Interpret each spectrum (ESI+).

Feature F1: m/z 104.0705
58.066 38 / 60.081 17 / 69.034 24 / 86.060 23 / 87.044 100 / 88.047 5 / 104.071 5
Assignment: [M+H]+ of gamma-Aminobutyric acid (C4H9NO2); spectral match. NCCCC(=O)O Could also be 3-aminoisobutanoic acid (CC(CN)C(=O)O). Belongs to Carboxylic acids and derivatives. tR 0.3 min.
Peak assignments: m/z 104.071 precursor | m/z 87.044 C4H7O2+ (NH3 lost) | m/z 86.060 C4H8NO+ (H2O lost) | m/z 69.034 C4H5O+ (H2O + NH3 lost) | m/z 60.081 C3H10N+ (CO2 lost)

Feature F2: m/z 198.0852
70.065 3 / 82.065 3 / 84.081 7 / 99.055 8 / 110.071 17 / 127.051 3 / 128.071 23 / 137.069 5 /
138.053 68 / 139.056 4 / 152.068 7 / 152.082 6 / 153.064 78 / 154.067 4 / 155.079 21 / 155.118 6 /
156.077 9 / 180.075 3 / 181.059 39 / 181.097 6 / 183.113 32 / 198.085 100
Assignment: Tentative: Citrulline (C6H13N3O3, [M+Na]+), N(CCCC(N)C(=O)O)C(=N)O, or a close isomer. (Carboxylic acids and derivatives). tR 0.3 min.
Peak assignments: m/z 198.085 precursor | m/z 181.059 C6H10N2NaO3+ (NH3 lost) | m/z 180.075 C6H11N3NaO2+ (H2O lost) | m/z 155.079 C5H12N2NaO2+ (HNCO lost) | m/z 153.064 C5H10N2NaO2+ (CH3NO lost) | m/z 138.053 C5H9NNaO2+ (CH4N2O lost) | m/z 137.069 C5H10N2NaO+ (CH3NO2 lost)

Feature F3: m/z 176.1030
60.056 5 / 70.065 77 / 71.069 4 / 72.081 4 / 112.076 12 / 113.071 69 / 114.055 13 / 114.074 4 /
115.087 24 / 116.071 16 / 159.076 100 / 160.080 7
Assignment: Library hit: Citrulline; C6H13N3O3; [M+H]+; NC(CCCNC(=N)O)C(=O)O. Belongs to Organic acids and derivatives > Carboxylic acids and derivatives. tR 0.3 min.
Peak assignments: m/z 159.076 C6H11N2O3+ (NH3 lost) | m/z 116.071 C5H10NO2+ from *CCCC(N)C(=O)O | m/z 115.087 C5H11N2O+ (CH3NO2 lost) | m/z 114.055 C5H8NO2+ (CH6N2O lost) | m/z 113.071 C5H9N2O+ (CH5NO2 lost) | m/z 70.065 C4H8N+

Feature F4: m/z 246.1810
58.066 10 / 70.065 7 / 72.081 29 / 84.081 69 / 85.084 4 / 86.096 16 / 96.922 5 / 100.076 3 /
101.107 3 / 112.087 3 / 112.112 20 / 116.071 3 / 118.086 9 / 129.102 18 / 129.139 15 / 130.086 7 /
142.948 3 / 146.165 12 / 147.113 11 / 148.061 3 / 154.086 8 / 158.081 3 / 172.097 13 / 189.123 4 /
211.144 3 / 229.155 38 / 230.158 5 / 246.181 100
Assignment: C11H24N3O3+; most likely C11H23N3O3 as [M+H]+. No structure assigned. Class: Carboxylic acids and derivatives. tR 0.3 min.
Peak assignments: m/z 246.181 precursor | m/z 229.155 C11H21N2O3+ (NH3 lost) | m/z 189.123 C8H17N2O3+ (C3H7N lost) | m/z 172.097 C8H14NO3+ (C3H10N2 lost) | m/z 158.081 C7H12NO3+ (C4H12N2 lost) | m/z 154.086 C8H12NO2+ (C3H12N2O lost) | m/z 147.113 C6H15N2O2+ (C5H9NO lost) | m/z 146.165 C7H20N3+ | m/z 130.086 C6H12NO2+ | m/z 129.139 C7H17N2+ | m/z 129.102 C6H13N2O+ | m/z 118.086 C5H12NO2+ | m/z 112.112 C7H14N+ | m/z 112.087 C5H10N3+ | m/z 100.076 C5H10NO+ | m/z 86.096 C5H12N+ | m/z 84.081 C5H10N+ | m/z 72.081 C4H10N+ | m/z 70.065 C4H8N+ | m/z 58.066 C3H8N+
Chance of each structure for C11H23N3O3 [M+H]+: 0.45 N8-succinylspermidine, NCCCNCCCCNC(=O)CCC(=O)O | 0.55 not listed

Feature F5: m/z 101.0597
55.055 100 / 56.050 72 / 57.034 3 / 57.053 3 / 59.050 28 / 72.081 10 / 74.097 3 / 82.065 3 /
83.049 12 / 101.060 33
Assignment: Composition C5H9O2+; not identified further. Possibly formed in the source. tR 0.3 min.
Peak assignments: m/z 101.060 precursor | m/z 83.049 C5H7O+ (H2O lost) | m/z 59.050 C3H7O+ (C2H2O lost) | m/z 55.055 C4H7+ (CH2O2 lost)

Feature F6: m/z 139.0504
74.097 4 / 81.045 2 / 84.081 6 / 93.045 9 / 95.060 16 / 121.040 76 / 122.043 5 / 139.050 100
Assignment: Urocanic acid, C6H6N2O2, [M+H]+, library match (level 2). SMILES O=C(O)C=Cc1c[nH]cn1. Class: Organoheterocyclic compounds / Azoles. tR 0.3 min.
Peak assignments: m/z 139.050 precursor | m/z 121.040 C6H5N2O+ (H2O lost) | m/z 95.060 C5H7N2+ (CO2 lost) | m/z 93.045 C5H5N2+ (CH2O2 lost)

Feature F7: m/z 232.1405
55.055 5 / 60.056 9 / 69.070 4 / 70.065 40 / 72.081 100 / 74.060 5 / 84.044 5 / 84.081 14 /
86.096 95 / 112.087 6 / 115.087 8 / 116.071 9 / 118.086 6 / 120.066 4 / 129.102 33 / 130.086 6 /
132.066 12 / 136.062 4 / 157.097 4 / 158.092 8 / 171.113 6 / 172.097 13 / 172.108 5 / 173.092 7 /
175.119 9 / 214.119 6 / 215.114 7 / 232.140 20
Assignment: C8H18N5O3+; most likely C8H17N5O3 as [M+H]+. No structure assigned. Class: Carboxylic acids and derivatives. tR 0.3 min.
Peak assignments: m/z 232.140 precursor | m/z 215.114 C8H15N4O3+ (NH3 lost) | m/z 175.119 C6H15N4O2+ (C2H3NO lost) | m/z 173.092 C7H13N2O3+ (CH5N3 lost) | m/z 172.108 C7H14N3O2+ (CH4N2O lost) | m/z 158.092 C6H12N3O2+ (C2H6N2O lost) | m/z 136.062 C5H6N5+ (C3H12O3 lost) | m/z 132.066 C5H10NO3+ | m/z 130.086 C6H12NO2+ | m/z 129.102 C6H13N2O+ | m/z 120.066 C4H10NO3+ | m/z 118.086 C5H12NO2+ | m/z 116.071 C5H10NO2+ | m/z 115.087 C5H11N2O+ | m/z 112.087 C5H10N3+ | m/z 86.096 C5H12N+ | m/z 84.081 C5H10N+ | m/z 84.044 C4H6NO+ | m/z 74.060 C3H8NO+ | m/z 72.081 C4H10N+ | m/z 70.065 C4H8N+ | m/z 69.070 C5H9+ | m/z 55.055 C4H7+
Chance of each structure for C8H17N5O3 [M+H]+: 0.33 Gly-Arg, N=C(N)NCCCC(NC(=O)CN)C(=O)O | 0.07 Arginylglycine, N=C(N)NCCCC(N)C(=O)NCC(=O)O | 0.60 not listed

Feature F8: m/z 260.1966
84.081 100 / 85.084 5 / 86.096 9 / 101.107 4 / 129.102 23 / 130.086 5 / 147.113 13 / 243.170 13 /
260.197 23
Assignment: Putatively H-Lys-Leu-OH (C12H25N3O3, [M+H]+): CC(C)CC(NC(=O)C(N)CCCCN)C(=O)O Could also be Lysyl-Isoleucine (CCC(C)C(NC(=O)C(N)CCCCN)C(=O)O). Belongs to Organic acids and derivatives > Carboxylic acids and derivatives. tR 0.3 min.
Peak assignments: m/z 260.197 precursor | m/z 243.170 C12H23N2O3+ (NH3 lost) | m/z 147.113 C6H15N2O2+ | m/z 130.086 C6H12NO2+ | m/z 129.102 C6H13N2O+ | m/z 101.107 C5H13N2+ | m/z 86.096 C5H12N+ | m/z 84.081 C5H10N+

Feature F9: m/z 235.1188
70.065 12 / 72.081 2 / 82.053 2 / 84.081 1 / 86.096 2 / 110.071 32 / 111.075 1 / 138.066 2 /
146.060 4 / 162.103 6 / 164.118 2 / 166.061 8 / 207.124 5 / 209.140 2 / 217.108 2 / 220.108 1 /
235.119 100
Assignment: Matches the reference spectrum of Cyclo(his-pro). Formula C11H14N4O2, ion [M+H]+, structure O=C1NC(Cc2cnc[nH]2)C(=O)N2CCCC12. Belongs to Organic acids and derivatives / Carboxylic acids and derivatives. tR 0.3 min.
Peak assignments: m/z 235.119 precursor | m/z 217.108 C11H13N4O+ (H2O lost) | m/z 207.124 C10H15N4O+ (CO lost) | m/z 166.061 C7H8N3O2+ (C4H7N lost) | m/z 162.103 C9H12N3+ (C2H3NO2 lost) | m/z 138.066 C6H8N3O+ (C5H7NO lost) | m/z 110.071 C5H8N3+ | m/z 70.065 C4H8N+

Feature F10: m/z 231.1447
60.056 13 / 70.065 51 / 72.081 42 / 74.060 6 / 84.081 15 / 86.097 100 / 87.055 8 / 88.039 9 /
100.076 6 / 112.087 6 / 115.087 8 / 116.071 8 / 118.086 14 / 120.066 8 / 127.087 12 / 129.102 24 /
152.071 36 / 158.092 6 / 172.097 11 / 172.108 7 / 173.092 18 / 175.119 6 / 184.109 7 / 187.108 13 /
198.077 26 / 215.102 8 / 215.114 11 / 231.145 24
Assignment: C9H19N4O3+; most likely C9H18N4O3 as [M+H]+. No structure assigned. Class: Carboxylic acids and derivatives. tR 0.3 min.
Peak assignments: m/z 231.145 precursor | m/z 215.114 C8H15N4O3+ (CH4 lost) | m/z 187.108 C8H15N2O3+ (CH4N2 lost) | m/z 184.109 C8H14N3O2+ (CH5NO lost) | m/z 175.119 C6H15N4O2+ (C3H4O lost) | m/z 173.092 C7H13N2O3+ (C2H6N2 lost) | m/z 172.108 C7H14N3O2+ (C2H5NO lost) | m/z 172.097 C8H14NO3+ (CH5N3 lost) | m/z 158.092 C6H12N3O2+ (C3H7NO lost) | m/z 152.071 C8H10NO2+ (CH9N3O lost) | m/z 129.102 C6H13N2O+ | m/z 127.087 C6H11N2O+ | m/z 120.066 C4H10NO3+ | m/z 118.086 C5H12NO2+ | m/z 116.071 C5H10NO2+ | m/z 115.087 C5H11N2O+ | m/z 112.087 C5H10N3+ | m/z 100.076 C5H10NO+ | m/z 88.039 C3H6NO2+ | m/z 87.055 C3H7N2O+ | m/z 86.097 C5H12N+ | m/z 84.081 C5H10N+ | m/z 74.060 C3H8NO+ | m/z 72.081 C4H10N+ | m/z 70.065 C4H8N+

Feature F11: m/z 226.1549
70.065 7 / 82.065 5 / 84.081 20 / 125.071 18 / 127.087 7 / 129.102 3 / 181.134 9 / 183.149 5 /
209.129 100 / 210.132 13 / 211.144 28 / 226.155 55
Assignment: C11H20N3O2+; most likely C11H19N3O2 as [M+H]+. No structure assigned. tR 0.3 min.
Peak assignments: m/z 226.155 precursor | m/z 209.129 C11H17N2O2+ (NH3 lost) | m/z 183.149 C10H19N2O+ (HNCO lost) | m/z 181.134 C10H17N2O+ (CH3NO lost) | m/z 127.087 C6H11N2O+ (C5H9NO lost) | m/z 125.071 C6H9N2O+ | m/z 84.081 C5H10N+ | m/z 82.065 C5H8N+ | m/z 70.065 C4H8N+
Chance of each structure for C11H19N3O2 [M+H]+: 0.33 NCCCCC1NC(=O)C2CCCN2C1=O | 0.67 not listed

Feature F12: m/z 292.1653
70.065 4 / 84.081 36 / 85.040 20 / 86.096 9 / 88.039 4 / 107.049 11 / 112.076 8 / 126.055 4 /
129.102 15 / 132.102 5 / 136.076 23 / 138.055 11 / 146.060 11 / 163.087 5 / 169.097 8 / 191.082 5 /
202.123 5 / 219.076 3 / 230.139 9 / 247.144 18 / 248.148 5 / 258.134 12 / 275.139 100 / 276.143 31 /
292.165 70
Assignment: Composition C15H22N3O3+; not identified further. Class: Carboxylic acids and derivatives. tR 0.4 min.
Peak assignments: m/z 292.165 precursor | m/z 275.139 C15H19N2O3+ (NH3 lost) | m/z 247.144 C14H19N2O2+ (CH3NO lost) | m/z 202.123 C13H16NO+ (C2H6N2O2 lost) | m/z 191.082 C10H11N2O2+ | m/z 169.097 C8H13N2O2+ | m/z 163.087 C9H11N2O+ | m/z 146.060 C9H8NO+ | m/z 138.055 C7H8NO2+ | m/z 136.076 C8H10NO+ | m/z 132.102 C6H14NO2+ | m/z 129.102 C6H13N2O+ | m/z 112.076 C6H10NO+ | m/z 107.049 C7H7O+ | m/z 86.096 C5H12N+ | m/z 85.040 C3H5N2O+ | m/z 84.081 C5H10N+

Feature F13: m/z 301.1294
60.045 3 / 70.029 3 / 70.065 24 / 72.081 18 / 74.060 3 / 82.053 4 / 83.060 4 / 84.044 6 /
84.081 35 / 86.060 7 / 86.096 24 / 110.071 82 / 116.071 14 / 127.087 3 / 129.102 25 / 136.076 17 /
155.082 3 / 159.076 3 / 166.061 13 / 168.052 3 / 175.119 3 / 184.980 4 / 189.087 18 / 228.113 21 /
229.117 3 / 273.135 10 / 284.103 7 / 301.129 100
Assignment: Composition C15H17N4O3+; not identified further. Class: Carboxylic acids and derivatives. tR 0.4 min.
Peak assignments: m/z 301.129 precursor | m/z 284.103 C15H14N3O3+ (NH3 lost) | m/z 273.135 C14H17N4O2+ (CO lost) | m/z 228.113 C13H14N3O+ (C2H3NO2 lost) | m/z 166.061 C7H8N3O2+ | m/z 136.076 C8H10NO+ | m/z 116.071 C5H10NO2+ | m/z 110.071 C5H8N3+ | m/z 86.096 C5H12N+ | m/z 86.060 C4H8NO+ | m/z 84.081 C5H10N+ | m/z 84.044 C4H6NO+ | m/z 83.060 C4H7N2+ | m/z 72.081 C4H10N+ | m/z 70.065 C4H8N+ | m/z 60.045 C2H6NO+

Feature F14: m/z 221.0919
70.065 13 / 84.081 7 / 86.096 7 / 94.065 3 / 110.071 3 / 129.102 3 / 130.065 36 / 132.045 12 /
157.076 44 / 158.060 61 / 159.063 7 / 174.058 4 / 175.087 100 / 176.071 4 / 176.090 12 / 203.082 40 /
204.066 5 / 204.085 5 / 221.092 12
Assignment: C11H13N2O3+; most likely C11H12N2O3 as [M+H]+. No structure assigned. tR 0.4 min.
Peak assignments: m/z 221.092 precursor | m/z 204.066 C11H10NO3+ (NH3 lost) | m/z 203.082 C11H11N2O2+ (H2O lost) | m/z 176.071 C10H10NO2+ (CH3NO lost) | m/z 175.087 C10H11N2O+ (CH2O2 lost) | m/z 158.060 C10H8NO+ (CH5NO2 lost) | m/z 157.076 C10H9N2+ (CH2O2 + H2O lost) | m/z 132.045 C8H6NO+ (C3H7NO2 lost) | m/z 130.065 C9H8N+ (C2H5NO3 lost) | m/z 84.081 C5H10N+ | m/z 70.065 C4H8N+
Chance of each structure for C11H12N2O3 [M+H]+: 0.38 Oxindolylalanine, NC(CC1C(=O)Nc2ccccc21)C(=O)O | 0.06 2-amino-3-(3-hydroxyindol-3-yl)propanoic acid, NC(CC1(O)C=Nc2ccccc21)C(=O)O | 0.04 O=CC1CC2(O)c3ccccc3NC2(O)N1 | 0.52 not listed

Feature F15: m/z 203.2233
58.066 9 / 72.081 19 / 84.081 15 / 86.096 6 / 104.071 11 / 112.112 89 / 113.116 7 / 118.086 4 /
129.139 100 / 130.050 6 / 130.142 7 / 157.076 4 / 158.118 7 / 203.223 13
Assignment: [M+H]+, C10H26N4, NCCCNCCCCNCCCN, Spermine [level 2]. (Organonitrogen compounds). tR 0.4 min.
Peak assignments: m/z 203.223 precursor | m/z 129.139 C7H17N2+ from *CCCCNCCCN | m/z 84.081 C5H10N+ | m/z 72.081 C4H10N+ | m/z 58.066 C3H8N+

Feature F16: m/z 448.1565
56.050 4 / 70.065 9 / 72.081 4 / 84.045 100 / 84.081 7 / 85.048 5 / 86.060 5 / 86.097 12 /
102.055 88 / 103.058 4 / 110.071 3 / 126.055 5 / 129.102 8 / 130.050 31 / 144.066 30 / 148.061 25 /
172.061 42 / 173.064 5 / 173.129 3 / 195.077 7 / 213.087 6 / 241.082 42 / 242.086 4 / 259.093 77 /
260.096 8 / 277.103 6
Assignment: C17H26N3O11+; most likely C17H25N3O11 as [M+H]+. No structure assigned. Class: Polypeptides. tR 0.4 min.
Peak assignments: m/z 277.103 C10H17N2O7+ | m/z 259.093 C10H15N2O6+ | m/z 241.082 C10H13N2O5+ | m/z 213.087 C9H13N2O4+ | m/z 195.077 C9H11N2O3+ | m/z 172.061 C7H10NO4+ | m/z 148.061 C5H10NO4+ | m/z 144.066 C6H10NO3+ | m/z 130.050 C5H8NO3+ | m/z 129.102 C6H13N2O+ | m/z 126.055 C6H8NO2+ | m/z 102.055 C4H8NO2+ | m/z 86.097 C5H12N+ | m/z 86.060 C4H8NO+ | m/z 84.081 C5H10N+ | m/z 84.045 C4H6NO+ | m/z 70.065 C4H8N+
Chance of each structure for C17H25N3O11 [M+H]+: 0.20 CC(=O)NC(CCC(=O)O)C(=O)NC(CCC(=O)O)C(=O)NC(CCC(=O)O)C(=O)O (in silico) | 0.80 not listed

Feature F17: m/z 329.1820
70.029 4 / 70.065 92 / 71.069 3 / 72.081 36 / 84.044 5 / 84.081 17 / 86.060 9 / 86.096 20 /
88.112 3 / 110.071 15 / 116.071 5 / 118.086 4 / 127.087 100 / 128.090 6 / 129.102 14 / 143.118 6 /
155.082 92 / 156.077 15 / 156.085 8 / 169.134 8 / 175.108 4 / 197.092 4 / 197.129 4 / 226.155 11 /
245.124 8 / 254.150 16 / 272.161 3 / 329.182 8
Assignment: C14H25N4O5+; most likely C14H24N4O5 as [M+H]+. No structure assigned. Class: Polypeptides. tR 0.5 min.
Peak assignments: m/z 329.182 precursor | m/z 254.150 C12H20N3O3+ (C2H5NO2 lost) | m/z 245.124 C9H17N4O4+ (C5H8O lost) | m/z 226.155 C11H20N3O2+ | m/z 197.129 C10H17N2O2+ | m/z 175.108 C7H15N2O3+ | m/z 169.134 C9H17N2O+ | m/z 156.077 C6H10N3O2+ | m/z 155.082 C7H11N2O2+ | m/z 143.118 C7H15N2O+ | m/z 129.102 C6H13N2O+ | m/z 127.087 C6H11N2O+ | m/z 116.071 C5H10NO2+ | m/z 110.071 C5H8N3+ | m/z 86.096 C5H12N+ | m/z 86.060 C4H8NO+ | m/z 84.081 C5H10N+ | m/z 84.044 C4H6NO+ | m/z 72.081 C4H10N+ | m/z 70.065 C4H8N+ | m/z 70.029 C3H4NO+
Chance of each structure for C14H24N4O5 [M+H]+: 0.20 CC(C)C(NC(=O)C1CCCN1C(=O)CN)C(=O)NCC(=O)O (in silico) | 0.80 not listed

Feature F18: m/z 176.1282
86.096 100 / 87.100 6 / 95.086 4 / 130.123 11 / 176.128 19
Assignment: Composition C8H18NO3+; not identified further. tR 0.5 min.
Peak assignments: m/z 176.128 precursor | m/z 130.123 C7H16NO+ (CH2O2 lost) | m/z 86.096 C5H12N+ (C3H6O3 lost)

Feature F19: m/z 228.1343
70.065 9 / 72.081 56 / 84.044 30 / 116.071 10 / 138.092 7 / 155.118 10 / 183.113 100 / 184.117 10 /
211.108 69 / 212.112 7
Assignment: C10H18N3O3+; most likely C10H17N3O3 as [M+H]+. No structure assigned. Class: Carboxylic acids and derivatives. tR 0.5 min.
Peak assignments: m/z 211.108 C10H15N2O3+ (NH3 lost) | m/z 183.113 C9H15N2O2+ (CH3NO lost) | m/z 155.118 C8H15N2O+ (C2H3NO2 lost) | m/z 138.092 C8H12NO+ (C2H6N2O2 lost) | m/z 116.071 C5H10NO2+ | m/z 84.044 C4H6NO+ | m/z 72.081 C4H10N+ | m/z 70.065 C4H8N+
Chance of each structure for C10H17N3O3 [M+H]+: 0.19 CC(C)C1NC(=O)C(CCC(N)=O)NC1=O (in silico) | 0.81 not listed

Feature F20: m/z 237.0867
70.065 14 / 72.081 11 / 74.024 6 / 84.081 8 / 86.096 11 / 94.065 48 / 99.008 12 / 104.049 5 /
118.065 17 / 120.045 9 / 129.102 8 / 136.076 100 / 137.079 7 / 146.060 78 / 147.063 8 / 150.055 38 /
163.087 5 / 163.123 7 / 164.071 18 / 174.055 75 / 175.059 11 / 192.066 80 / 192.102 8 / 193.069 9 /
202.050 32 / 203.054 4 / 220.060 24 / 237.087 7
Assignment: Neutral formula C11H12N2O4 ([M+H]+); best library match Formylkynurenine, SMILES NC(CC(=O)c1ccccc1NC=O)C(=O)O. Compound class: Organic oxygen compounds / Organooxygen compounds. tR 0.5 min.
Peak assignments: m/z 237.087 precursor | m/z 220.060 C11H10NO4+ (NH3 lost) | m/z 202.050 C11H8NO3+ (H2O + NH3 lost) | m/z 192.066 C10H10NO3+ (CH3NO lost) | m/z 174.055 C10H8NO2+ (CH5NO2 lost) | m/z 164.071 C9H10NO2+ from *CC(=O)c1ccccc1NC=O | m/z 163.087 C9H11N2O+ (C2H2O3 lost) | m/z 150.055 C8H8NO2+ from *C(=O)c1ccccc1NC=O | m/z 146.060 C9H8NO+ (C2H5NO3 lost) | m/z 136.076 C8H10NO+ | m/z 120.045 C7H6NO+ from *c1ccccc1NC=O | m/z 118.065 C8H8N+ | m/z 104.049 C7H6N+ | m/z 99.008 C4H3O3+ | m/z 94.065 C6H8N+ | m/z 84.081 C5H10N+ | m/z 74.024 C2H4NO2+ | m/z 70.065 C4H8N+

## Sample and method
Organism: Clostridium histolytica
Acquired on: Q Exactive
Study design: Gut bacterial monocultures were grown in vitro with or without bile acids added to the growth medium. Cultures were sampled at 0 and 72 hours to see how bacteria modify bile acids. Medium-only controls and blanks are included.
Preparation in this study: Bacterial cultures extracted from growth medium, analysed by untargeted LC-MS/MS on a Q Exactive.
Strain: G900142225 | Hathewaya histolytica AO25
Material: bacterial culture
Time: 72 h
Treatment: no bile acids (control)
Study: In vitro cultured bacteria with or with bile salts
Tags: Bile acids, Mono-culture
